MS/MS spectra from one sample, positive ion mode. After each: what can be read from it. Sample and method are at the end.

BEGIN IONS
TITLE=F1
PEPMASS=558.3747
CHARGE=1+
72.081 20 C4H10N+
86.096 100 C5H12N+
100.112 21 C6H14N+
186.149 26 C10H20NO2+
200.165 10 C11H22NO2+
214.144 38 C11H20NO3+
228.160 17 C12H22NO3+
299.233 9 C16H31N2O3+
327.228 11 C17H31N2O4+
558.375 23 C28H52N3O8+ precursor
END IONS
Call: The ion is C28H52N3O8+. Class: Peptidomimetics. RT = 5.1 min

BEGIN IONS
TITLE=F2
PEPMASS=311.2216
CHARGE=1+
71.086 61 C5H11+
95.086 44 C7H11+
99.080 82 C6H11O+
133.101 41 C10H13+
141.091 45 C8H13O2+
177.127 40 C12H17O+
179.107 49 C11H15O2+
251.107 42
275.201 93 C18H27O2+ (loss of 2 H2O)
293.211 100 C18H29O3+ (loss of H2O)
END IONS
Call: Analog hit: FA 18:2;O | [M+H]+ | delta +13.9793 | +O -H2. Ion C18H31O4+, neutral C18H30O4. The link is tentative. RT = 5.1 min

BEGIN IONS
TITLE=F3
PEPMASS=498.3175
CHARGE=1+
116.071 23 C5H10NO2+
157.097 20 C7H13N2O2+
162.076 46 C6H12NO4+
181.086 38 C10H13O3+
181.159 22 C12H21O+
201.123 30 C9H17N2O3+
224.201 46 C14H26NO+
247.129 100 C10H19N2O5+
355.259 38 C19H35N2O4+
498.318 38 C25H44N3O7+ precursor
END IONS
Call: C25H44N3O7+; most likely C25H43N3O7 as [M+H]+. No structure assigned. Class: Peptidomimetics. RT = 5.2 min

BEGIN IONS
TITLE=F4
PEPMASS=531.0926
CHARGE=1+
217.050 5 C12H9O4+
243.029 5 C13H7O5+
245.044 3 C13H9O5+
259.060 19 C14H11O5+
273.039 18 C14H9O6+
315.050 6 C16H11O7+
445.092 4 C25H17O8+ (loss of C3H2O3)
467.075 3 C27H15O8+ (loss of CH2O2 + H2O)
485.086 2 C27H17O9+ (loss of CH2O2)
531.092 100 C28H19O11+ precursor
END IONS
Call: C28H19O11+; most likely C28H18O11 as [M+H]+. No structure assigned. RT = 5.1 min.
Ranked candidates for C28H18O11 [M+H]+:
dialtenuisol, COc1cc(O)c2c(=O)oc3c(-c4c(O)cc5c(c4O)c(=O)oc4cc(O)cc(C)c45)c(O)c(O)cc3c2c1 16%
none of these 84%

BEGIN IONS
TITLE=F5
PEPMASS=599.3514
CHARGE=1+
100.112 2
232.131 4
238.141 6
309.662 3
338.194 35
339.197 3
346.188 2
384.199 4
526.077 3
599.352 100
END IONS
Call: Unknown. RT = 5.2 min

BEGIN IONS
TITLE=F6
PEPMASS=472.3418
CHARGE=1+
69.070 5 C5H9+
74.060 11 C3H8NO+
100.112 6 C6H14N+
114.091 9 C6H12NO+
243.065 7 C14H11O4+
269.190 68 C19H25O+
270.193 8
353.247 23 C24H33O2+
454.332 8 C29H44NO3+ (loss of H2O)
472.342 100 C29H46NO4+ precursor
END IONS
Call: The ion is C29H46NO4+. Class: Steroids and steroid derivatives. RT = 5.0 min

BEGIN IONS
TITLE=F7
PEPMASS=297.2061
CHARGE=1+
69.071 7 C5H9+
81.070 9 C6H9+
95.086 8 C7H11+
153.055 10 C8H9O3+
167.070 9 C9H11O3+
269.117 14
278.248 7
279.196 100 C17H27O3+ (loss of H2O)
280.199 9
297.204 7 C17H29O4+ precursor
END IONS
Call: C17H29O4+; most likely C17H28O4 as [M+H]+. No structure assigned. RT = 5.1 min

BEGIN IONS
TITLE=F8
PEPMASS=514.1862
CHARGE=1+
412.081 2 C24H14NO6+
414.097 38 C24H16NO6+
415.100 6
494.160 1
496.175 2 C30H26NO6+ (loss of H2O)
512.170 4
514.186 100 C30H28NO7+ precursor
END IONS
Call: Level 4: C30H27NO7 | [M+H]+. RT = 5.2 min

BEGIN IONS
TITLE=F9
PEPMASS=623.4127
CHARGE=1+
86.096 58 C5H12N+
181.134 45 C10H17N2O+
185.165 19 C10H21N2O+
209.128 100 C11H17N2O2+
213.160 22 C11H21N2O2+
252.171 25 C13H22N3O2+
280.166 51 C14H22N3O3+
322.212 59 C17H28N3O3+
421.281 32 C22H37N4O4+
605.402 63 C31H53N6O6+ (loss of H2O)
END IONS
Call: C31H55N6O7+; most likely C31H54N6O7 as [M+H]+. No structure assigned. RT = 5.1 min

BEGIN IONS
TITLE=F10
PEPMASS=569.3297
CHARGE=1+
195.099 4
273.131 3
353.193 29 C17H30NaO6+
354.197 3
439.231 2
491.298 2
509.308 100 C26H46NaO8+ (loss of C2H4O2)
510.312 15
569.329 83 C28H50NaO10+ precursor
END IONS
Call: C28H50NaO10+; most likely C28H50O10 as [M+Na]+. No structure assigned. Class: Prenol lipids. RT = 5.1 min.
Ranked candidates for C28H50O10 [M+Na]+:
Cosmosporaside H, CC(=O)OC(CC(O)C(C)(O)CCC=C(C)C)C(C)=CCOC(C(O)CO)C(O)C(CO)OCC=C(C)C 18%
none of these 82%

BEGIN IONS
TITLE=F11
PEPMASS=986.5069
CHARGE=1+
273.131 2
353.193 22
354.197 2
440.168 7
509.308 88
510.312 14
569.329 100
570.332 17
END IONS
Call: Unassigned. RT = 5.0 min

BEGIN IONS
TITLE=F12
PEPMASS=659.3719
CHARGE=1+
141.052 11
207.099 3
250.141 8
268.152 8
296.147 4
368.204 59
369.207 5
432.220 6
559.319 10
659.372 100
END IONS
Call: No annotation. RT = 5.1 min

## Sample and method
Source: Alternaria
Mass spectrometer: Q Exactive
Preparation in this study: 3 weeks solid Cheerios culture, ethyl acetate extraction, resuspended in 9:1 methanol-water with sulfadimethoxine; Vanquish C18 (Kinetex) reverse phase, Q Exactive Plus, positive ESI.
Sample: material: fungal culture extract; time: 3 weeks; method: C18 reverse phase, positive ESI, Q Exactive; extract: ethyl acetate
Study: Chemical and Genetic Fungal Diversity
